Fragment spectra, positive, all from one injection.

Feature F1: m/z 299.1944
abundant, >40%:
197.1291 [C10H17N2O2+]
less abundant, 10-40%:
188.1649 [C10H22NO2+]; 225.1245 [C11H17N2O3+ loss of C4H10O]; 283.0519; 299.1981 [precursor]
low abundance, <10%:
84.0461; 86.0965 [C5H12N+]; 129.0642; 132.1035 [C6H14NO2+]; 141.0652 [C6H9N2O2+]; 187.0016; 243.1365; 255.2058; 257.2433; 263.1659; 281.0547; 281.1691; 281.2251
Annotation?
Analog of PyroglutamylIsoleucine (CCC(C)C(NC(=O)C1CCC(=O)N1)C(=O)O); mass difference +56.0626, +C4H8. Formula C15H26N2O4, [M+H]+. The scaffold is a hypothesis. Eluted at 16.5 min.

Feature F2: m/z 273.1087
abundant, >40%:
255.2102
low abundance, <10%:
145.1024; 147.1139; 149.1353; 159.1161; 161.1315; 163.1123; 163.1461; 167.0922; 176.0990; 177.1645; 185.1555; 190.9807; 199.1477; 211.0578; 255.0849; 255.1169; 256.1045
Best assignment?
Unassigned. Eluted at 16.6 min.

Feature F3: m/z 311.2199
abundant, >40%:
275.2002 [C18H27O2+ loss of 2 H2O]; 293.2093 [C18H29O3+ loss of H2O]
less abundant, 10-40%:
119.0820; 125.0956 [C8H13O+]; 143.0937; 169.1119; 251.0971; 253.2198 [C16H29O2+ loss of C2H2O2]
low abundance, <10%:
139.1085; 144.1013; 155.1025; 171.1029 [C9H15O3+]; 171.1121; 175.1431; 185.1232; 211.1311; 211.1465; 275.2241
What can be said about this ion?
C18H31O4+; most likely C18H30O4 as [M+H]+. No structure assigned. Estimated probability 0.92. Eluted at 16.6 min.

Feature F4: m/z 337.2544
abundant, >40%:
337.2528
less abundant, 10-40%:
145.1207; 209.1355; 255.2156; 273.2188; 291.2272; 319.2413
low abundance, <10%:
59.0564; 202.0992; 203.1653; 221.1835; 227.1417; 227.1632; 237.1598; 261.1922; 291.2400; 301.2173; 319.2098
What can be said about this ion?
No annotation. Eluted at 16.6 min.

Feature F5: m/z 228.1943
abundant, >40%:
211.1691 [C13H23O2+ loss of NH3]; 228.1942 [precursor]
less abundant, 10-40%:
165.1603; 186.9905; 187.0381
low abundance, <10%:
98.9777; 128.9485; 128.9559; 141.9548; 145.9502; 157.0873; 175.1419; 183.0800; 184.0979; 193.0079; 210.0505; 210.0888; 210.1517
Identity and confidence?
Ion formula C13H26NO2+; adduct and structure open. Estimated probability 0.94. Eluted at 16.7 min.

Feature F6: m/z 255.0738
abundant, >40%:
237.0675 [C14H9N2O2+ loss of H2O]; 255.0768 [precursor]
less abundant, 10-40%:
209.0720 [C13H9N2O+ loss of CH2O2]
low abundance, <10%:
163.1423; 181.0770; 219.1708; 227.0839; 227.1042; 237.1462; 237.2136
What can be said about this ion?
C14H11N2O3+; most likely C14H10N2O3 as [M+H]+. No structure assigned. Estimated probability 0.97. Eluted at 16.8 min.
Ranked candidates for C14H10N2O3 [M+H]+: 6-(hydroxymethyl)phenazine-1-carboxylic acid, O=C(O)c1cccc2nc3c(CO)cccc3nc12 (23%); none of these (77%)

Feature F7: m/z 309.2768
abundant, >40%:
273.2548; 291.2690 [C20H35O+ loss of H2O]; 309.2783 [precursor]
less abundant, 10-40%:
81.0700 [C6H9+]; 95.0843 [C7H11+]; 109.0998; 123.1159 [C9H15+]; 135.1176 [C10H15+]; 137.1336 [C10H17+]; 147.1173 [C11H15+]; 149.1340 [C11H17+]; 151.1445; 163.1451; 177.1664; 233.1431; 235.2018; 273.1871; 291.1898
Best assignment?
Ion formula C20H37O2+; adduct and structure open. Estimated probability 1.00. Eluted at 16.9 min.

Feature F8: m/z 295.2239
abundant, >40%:
277.2172 [C18H29O2+ loss of H2O]
less abundant, 10-40%:
259.2107
low abundance, <10%:
111.0834; 133.1027 [C10H13+]; 135.1148; 147.1209; 151.1149; 161.1305; 163.1170; 171.0969; 171.1178; 175.1493; 181.1283; 185.1326; 189.0881; 265.1658; 277.1762; 277.2478
What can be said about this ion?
Ion formula C18H31O3+; adduct and structure open. Class: Fatty Acyls. Estimated probability 0.99. Eluted at 16.9 min.

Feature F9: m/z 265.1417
abundant, >40%:
133.1017 [C10H13+]; 151.1119 [C10H15O+]
less abundant, 10-40%:
93.0711 [C7H9+]; 147.1166 [C11H15+]; 165.1304; 189.0930 [C12H13O2+ loss of C3H8O2]; 217.1421; 219.1553; 229.1267; 245.1745; 247.1323 [C15H19O3+ loss of H2O]; 265.1436 [precursor]
low abundance, <10%:
191.1087 [C12H15O2+ loss of C3H6O2]; 201.1271 [C14H17O+ loss of CH2O2 + H2O]; 205.0729; 205.1225 [C13H17O2+ loss of C2H4O2]; 207.1005 [C12H15O3+ loss of C3H6O]; 247.1796
Best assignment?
Ion formula C15H21O4+; adduct and structure open. Estimated probability 1.00. Eluted at 17.0 min.

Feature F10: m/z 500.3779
abundant, >40%:
59.0516; 117.0905 [C6H13O2+]; 175.1329 [C9H19O3+]; 483.3534 [C24H51O9+ loss of NH3]
less abundant, 10-40%:
130.0865; 131.0858 [C10H11+]; 233.1777; 291.2080; 309.2299 [C15H33O6+]; 441.7885; 453.3302
low abundance, <10%:
115.0733; 156.1053; 173.1191 [C9H17O3+]; 213.1635 [C16H21+]; 251.1857 [C12H27O5+]; 425.3098 [C21H45O8+ loss of C3H9NO]; 482.1850
Best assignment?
Ion formula C24H54NO9+; adduct and structure open. Class: Organooxygen compounds. Estimated probability 0.99. Eluted at 17.0 min.

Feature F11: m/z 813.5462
abundant, >40%:
353.2489 [C24H33O2+]; 371.2594 [C24H35O3+]
less abundant, 10-40%:
271.1691 [C18H23O2+]; 335.2377 [C24H31O+]; 389.2695 [C24H37O4+]
low abundance, <10%:
209.1318; 225.1635; 227.1430; 235.1474; 243.1397; 245.1561 [C16H21O2+]; 253.1629; 285.1870; 297.1854; 311.2025; 317.2257 [C24H29+]; 325.2529; 407.2841
What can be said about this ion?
Ion formula C48H77O10+; adduct and structure open. Class: Steroids and steroid derivatives. Estimated probability 1.00. Eluted at 17.1 min.

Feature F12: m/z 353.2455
abundant, >40%:
353.2452 [precursor]
less abundant, 10-40%:
271.1712 [C18H23O2+ loss of C6H10]; 317.2286 [C24H29+ loss of 2 H2O]; 335.2381 [C24H31O+ loss of H2O]
low abundance, <10%:
209.1332 [C16H17+]; 225.1630 [C17H21+]; 227.1461 [C16H19O+]; 235.1511 [C18H19+]; 243.1396 [C16H19O2+]; 245.1550 [C16H21O2+]; 253.1593 [C18H21O+]; 267.1789; 283.1674; 285.1893; 293.1907 [C21H25O+ loss of C3H8O]; 297.1878 [C20H25O2+ loss of C4H8]; 307.2457 [C23H31+ loss of CH2O2]; 311.2021 [C21H27O2+ loss of C3H6]
Annotation?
Ion formula C24H33O2+; adduct and structure open. Class: Steroids and steroid derivatives. May be an in-source fragment. Estimated probability 0.99. Eluted at 17.1 min.

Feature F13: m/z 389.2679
abundant, >40%:
335.2389 [C24H31O+ loss of 3 H2O]; 353.2494 [C24H33O2+ loss of 2 H2O]; 371.2605 [C24H35O3+ loss of H2O]
less abundant, 10-40%:
245.1535 [C16H21O2+]; 271.1695 [C18H23O2+]; 317.2272 [C24H29+ loss of H8O4]; 389.2689 [precursor]
low abundance, <10%:
195.1409; 209.1325; 225.1648; 227.1439; 235.1478; 253.1582; 285.1870; 297.1873; 307.2432; 311.1987; 325.2550
What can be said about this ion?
Ion formula C24H37O4+; adduct and structure open. Class: Steroids and steroid derivatives. Estimated probability 1.00. Eluted at 17.1 min.

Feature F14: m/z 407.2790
abundant, >40%:
353.2496 [C24H33O2+ loss of 3 H2O]
less abundant, 10-40%:
243.1398; 307.2426 [C23H31+]; 335.2389 [C24H31O+ loss of H8O4]; 371.2617 [C24H35O3+ loss of 2 H2O]; 389.2710 [C24H37O4+ loss of H2O]
low abundance, <10%:
211.1487 [C16H19+]; 213.1674; 231.1745 [C16H23O+]; 235.1513; 245.1578; 253.1574; 271.1705; 285.1907; 297.1840; 317.2299 [C24H29+ loss of H10O5]; 325.2550 [C23H33O+ loss of CH6O4]; 407.2794 [precursor]
What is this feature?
Level 3: C24H38O5 | [M+H]+ | 3-alpha-7-beta-12-keto or isomer | CC(CCC(=O)O)C1CCC2C3C(O)CC4CC(O)CCC4(C)C3CC(=O)C12C The spectrum does not separate it from 7-Ketodeoxycholic acid (CC(CCC(=O)O)C1CCC2C3C(=O)CC4CC(O)CCC4(C)C3CC(O)C12C). (Lipids and lipid-like molecules / Steroids and steroid derivatives). Eluted at 17.1 min.

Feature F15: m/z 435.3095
abundant, >40%:
353.2482 [C24H33O2+ loss of C2H10O3]; 371.2602 [C24H35O3+ loss of C2H8O2]
less abundant, 10-40%:
271.1717; 335.2370 [C24H31O+]; 389.2760
low abundance, <10%:
209.1329; 227.1495; 235.1550; 245.1538; 253.1662; 285.1853; 297.1842; 311.2086; 354.2663; 415.2223; 417.2023; 426.1762; 427.1833
Which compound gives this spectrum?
C26H43O5+; most likely C26H42O5 as [M+H]+. No structure assigned. Class: Steroids and steroid derivatives. Estimated probability 0.93. Eluted at 17.1 min.
Ranked candidates for C26H42O5 [M+H]+: CCOC(=O)CCC(C)C1CCC2C3C(O)CC4CC(O)CCC4(C)C3CC(=O)C12C (in silico) (19%); none of these (81%)

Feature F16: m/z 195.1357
abundant, >40%:
195.1367 [precursor]
less abundant, 10-40%:
149.1343 [C11H17+ loss of CH2O2]; 159.1166 [C12H15+ loss of 2 H2O]; 177.1283 [C12H17O+ loss of H2O]
low abundance, <10%:
67.0558 [C5H7+]; 81.0711 [C6H9+]; 91.0526; 93.0734; 97.0643 [C6H9O+ loss of C6H10O]; 107.0529; 107.0873 [C8H11+ loss of C4H8O2]; 121.0645 [C8H9O+ loss of C4H10O]; 131.0849 [C10H11+ loss of C2H8O2]; 133.1023 [C10H13+ loss of C2H6O2]; 135.1198; 149.0567; 167.1484; 177.1648
Identity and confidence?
Ion formula C12H19O2+; adduct and structure open. Estimated probability 1.00. Eluted at 17.1 min.

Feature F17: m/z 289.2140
abundant, >40%:
289.2180 [precursor]
less abundant, 10-40%:
271.2062 [C19H27O+ loss of H2O]
low abundance, <10%:
135.1178 [C10H15+]; 139.0739; 149.1324 [C11H17+]; 161.0962 [C11H13O+]; 171.1180 [C13H15+]; 175.1123 [C12H15O+]; 189.1282 [C13H17O+]; 207.1393 [C13H19O2+ loss of C6H10]; 229.1931; 243.2108 [C18H27+ loss of CH2O2]; 253.1941 [C19H25+ loss of 2 H2O]
What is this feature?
C19H29O2+; most likely C19H28O2 as [M+H]+. No structure assigned. Estimated probability 0.91. Eluted at 17.2 min.
Ranked candidates for C19H28O2 [M+H]+: CC12CCCC1C1CCC3=CC(=O)C(O)CC3(C)C1CC2 (11%); CC12CCCC1C1CCC3CCC(=O)C(=O)C3(C)C1CC2 (4%); CC12CCC3C(CCC4CCCCC43C)C1CC(=O)C2=O (4%); none of these (81%)

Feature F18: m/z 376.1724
abundant, >40%:
91.0551 [C7H7+]; 147.0656 [C6H11O4+]; 253.1073 [C13H17O5+]; 359.1494 [C20H23O6+ loss of NH3]
less abundant, 10-40%:
69.0356; 129.0549 [C6H9O3+]; 251.0939 [C13H15O5+]; 323.0210; 341.1406 [C20H21O5+ loss of H2O + NH3]; 342.0169; 360.0696
low abundance, <10%:
107.0481 [C7H7O+]; 145.0533; 235.0953 [C13H15O4+]; 249.0819; 358.1950; 358.2533; 376.1732 [precursor]
Identity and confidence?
C20H26NO6+; most likely C20H22O6 as [M+NH4]+. No structure assigned. Estimated probability 0.98. Eluted at 17.3 min.
Ranked candidates for C20H22O6 [M+NH4]+: OCC(O)C1OC(c2ccccc2)OC2COC(c3ccccc3)OC21 (16%); OCC1OC(c2ccccc2)OC2COC(c3ccccc3)OC2C1O (6%); OCC1OC(c2ccccc2)OCC2OC(c3ccccc3)OC2C1O (5%); OC1COC(c2ccccc2)OCC2OC(c3ccccc3)OC2C1O (5%); OCC1OC(c2ccccc2)OC2C(CO)OC(c3ccccc3)OC12 (4%); none of these (64%)

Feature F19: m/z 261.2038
abundant, >40%:
183.1741 [C12H23O+ loss of C2H6O3]
less abundant, 10-40%:
165.1634 [C12H21+ loss of C2H8O4]
low abundance, <10%:
83.0870; 95.0870 [C7H11+]; 109.1001 [C8H13+]; 123.1168; 157.0350; 173.0114; 189.1638 [C14H21+ loss of H8O4]; 198.1500; 207.1704; 213.1562; 218.1434; 220.1593; 225.1868 [C14H25O2+ loss of 2 H2O]; 243.1934; 243.2096; 244.1558
Identity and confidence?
C14H29O4+; most likely C14H28O4 as [M+H]+. No structure assigned. Estimated probability 0.98. Eluted at 17.5 min.

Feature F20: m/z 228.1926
abundant, >40%:
175.1487 [C13H19+ loss of 2 H2O + NH3]; 193.1596 [C13H21O+ loss of H2O + NH3]; 211.1701 [C13H23O2+ loss of NH3]
less abundant, 10-40%:
95.0867 [C7H11+]; 109.1018 [C8H13+]; 133.1021 [C10H13+ loss of C3H13NO2]; 151.1483 [C11H19+ loss of C2H7NO2]
low abundance, <10%:
81.0705 [C6H9+]; 83.0863 [C6H11+]; 97.1016 [C7H13+]; 111.0812; 119.0856 [C9H11+]; 135.1171 [C10H15+ loss of C3H11NO2]; 137.0953; 147.1169 [C11H15+ loss of C2H11NO2]; 149.1329 [C11H17+ loss of C2H9NO2]; 151.1118; 155.1076
What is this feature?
Ion formula C13H26NO2+; adduct and structure open. Class: Fatty Acyls. Estimated probability 1.00. Eluted at 17.5 min.

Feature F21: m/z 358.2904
abundant, >40%:
322.2749 [C20H36NO2+ loss of 2 H2O]
less abundant, 10-40%:
340.2832 [C20H38NO3+ loss of H2O]
low abundance, <10%:
62.0618 [C2H8NO+]; 163.1211; 177.1645; 228.1951 [C13H26NO2+]; 230.1655; 238.1804; 240.1921; 242.2086; 243.2102; 257.2473; 261.2239; 279.2329 [C18H31O2+ loss of C2H9NO2]; 285.1516; 312.1418; 322.2381; 323.2591 [C20H35O3+ loss of H2O + NH3]
Which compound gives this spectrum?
Ion formula C20H40NO4+; adduct and structure open. Estimated probability 1.00. Eluted at 17.5 min.

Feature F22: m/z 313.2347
abundant, >40%:
277.2171 [C18H29O2+ loss of 2 H2O]; 295.2287 [C18H31O3+ loss of H2O]
less abundant, 10-40%:
313.2372 [precursor]
low abundance, <10%:
125.0964; 135.1172 [C10H15+]; 141.1274; 153.1288 [C10H17O+]; 161.1331 [C12H17+]; 163.1130 [C11H15O+]; 169.1229 [C10H17O2+]; 171.1014; 179.1443 [C12H19O+]; 181.1218 [C11H17O2+]; 195.1372; 231.2100 [C17H27+ loss of CH6O4]; 241.1960 [C18H25+ loss of H8O4]; 255.1583; 259.2072 [C18H27O+ loss of 3 H2O]
What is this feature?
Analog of FA 18:3;O; mass difference +18.0106, +H2O. Ion formula C18H33O4+. Most simply water added: a hydrated form, or a less dehydrated ion of the same compound, position undetermined. The scaffold is a hypothesis. Eluted at 17.5 min.

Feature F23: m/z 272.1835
abundant, >40%:
195.1386 [C12H19O2+ loss of C2H7NO2]; 255.1600 [C14H23O4+ loss of NH3]
less abundant, 10-40%:
254.2476
low abundance, <10%:
193.1558; 237.1484; 272.1845 [precursor]
Best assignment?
C14H26NO4+; most likely C14H22O4 as [M+NH4]+. No structure assigned. Estimated probability 0.97. Eluted at 17.5 min.

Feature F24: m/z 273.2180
abundant, >40%:
255.2106 [C19H27+ loss of H2O]; 256.1638; 273.2196 [precursor]
less abundant, 10-40%:
196.1420
low abundance, <10%:
131.0893; 137.0947; 145.1019; 149.1322; 159.1171; 173.1329 [C13H17+]; 185.1888; 187.1398; 195.1338; 199.1503; 227.1671; 229.1940; 237.1723; 238.1525
What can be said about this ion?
Ion formula C19H29O+; adduct and structure open. Estimated probability 0.99. Eluted at 17.6 min.

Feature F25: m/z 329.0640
abundant, >40%:
283.0603 [C16H11O5+ loss of CH2O2]
less abundant, 10-40%:
293.2111; 311.0555 [C17H11O6+ loss of H2O]
low abundance, <10%:
151.1135; 155.1061; 169.0650; 195.1381; 197.0600; 255.0683; 257.1971; 271.2614; 275.2007; 296.0345; 311.2234
Which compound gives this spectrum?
C17H13O7+; most likely C17H12O7 as [M+H]+. No structure assigned. Estimated probability 0.94. Eluted at 17.6 min.

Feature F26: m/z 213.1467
abundant, >40%:
149.1323 [C11H17+ loss of CH2O2 + H2O]; 195.1377 [C12H19O2+ loss of H2O]
less abundant, 10-40%:
159.1165 [C12H15+ loss of 3 H2O]; 177.1278 [C12H17O+ loss of 2 H2O]
low abundance, <10%:
67.0560 [C5H7+]; 81.0707 [C6H9+]; 83.0868; 93.0708 [C7H9+]; 95.0860; 97.0647; 107.0861 [C8H11+]; 111.0819; 117.0700; 121.1016 [C9H13+ loss of C3H8O3]; 131.0850; 133.1006 [C10H13+ loss of C2H8O3]; 135.1163 [C10H15+ loss of C2H6O3]; 167.1434
Best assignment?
C12H21O3+; most likely C12H20O3 as [M+H]+. No structure assigned. Estimated probability 0.83. Eluted at 17.6 min.
Ranked candidates: Dodecanedioic acid, O=C(O)CCCCCCCCCCC(=O)O as [M+H-H2O]+ (17%); oxacyclotridecane-2,9-dione, O=C1CCCCCCC(=O)OCCCC1 as [M+H]+ (5%); none of these (78%)

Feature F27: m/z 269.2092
abundant, >40%:
251.2040 [C16H27O2+ loss of H2O]
less abundant, 10-40%:
135.1198; 179.1408; 215.1787 [C16H23+ loss of 3 H2O]; 233.1945
low abundance, <10%:
69.0696; 93.0761; 107.0880; 121.1058; 125.0571; 131.0823; 149.1012; 161.1257; 161.1361; 181.1235; 207.1273
Annotation?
C16H29O3+; most likely C16H28O3 as [M+H]+. No structure assigned. Estimated probability 0.90. Eluted at 17.6 min.

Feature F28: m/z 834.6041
abundant, >40%:
355.2668 [C24H35O2+]; 373.2775 [C24H37O3+]
less abundant, 10-40%:
426.3314
low abundance, <10%:
227.1787; 247.1645; 319.2444; 337.2600; 356.2531; 356.2784; 391.2924; 409.3009; 426.3118 [C20H44NO8+]; 781.5830; 799.5743; 817.5886; 817.6297
Annotation?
Ion formula C48H84NO10+; adduct and structure open. Estimated probability 0.95. Eluted at 17.7 min.

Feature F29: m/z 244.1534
abundant, >40%:
198.1495 [C11H20NO2+ loss of CH2O2]
less abundant, 10-40%:
86.0980 [C5H12N+]; 132.1025 [C6H14NO2+]; 244.1540 [precursor]
low abundance, <10%:
57.0732; 85.0656 [C5H9O+]; 170.1546 [C10H20NO+ loss of C2H2O3]; 214.2556; 226.1426 [C12H20NO3+ loss of H2O]
What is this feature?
Ion formula C12H22NO4+; adduct and structure open. Class: Carboxylic acids and derivatives. Estimated probability 1.00. Eluted at 17.7 min.

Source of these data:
Mass spectrometer: TripleTOF 5600
Study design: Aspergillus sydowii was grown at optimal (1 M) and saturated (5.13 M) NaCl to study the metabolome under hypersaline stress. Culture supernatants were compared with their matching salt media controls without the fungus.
Sample metadata: method: TripleTOF 5600+ positive, Phenyl-Hexyl nanoLC; material: culture medium; run type: medium control; treatment: 1 M NaCl (optimal)
Dataset: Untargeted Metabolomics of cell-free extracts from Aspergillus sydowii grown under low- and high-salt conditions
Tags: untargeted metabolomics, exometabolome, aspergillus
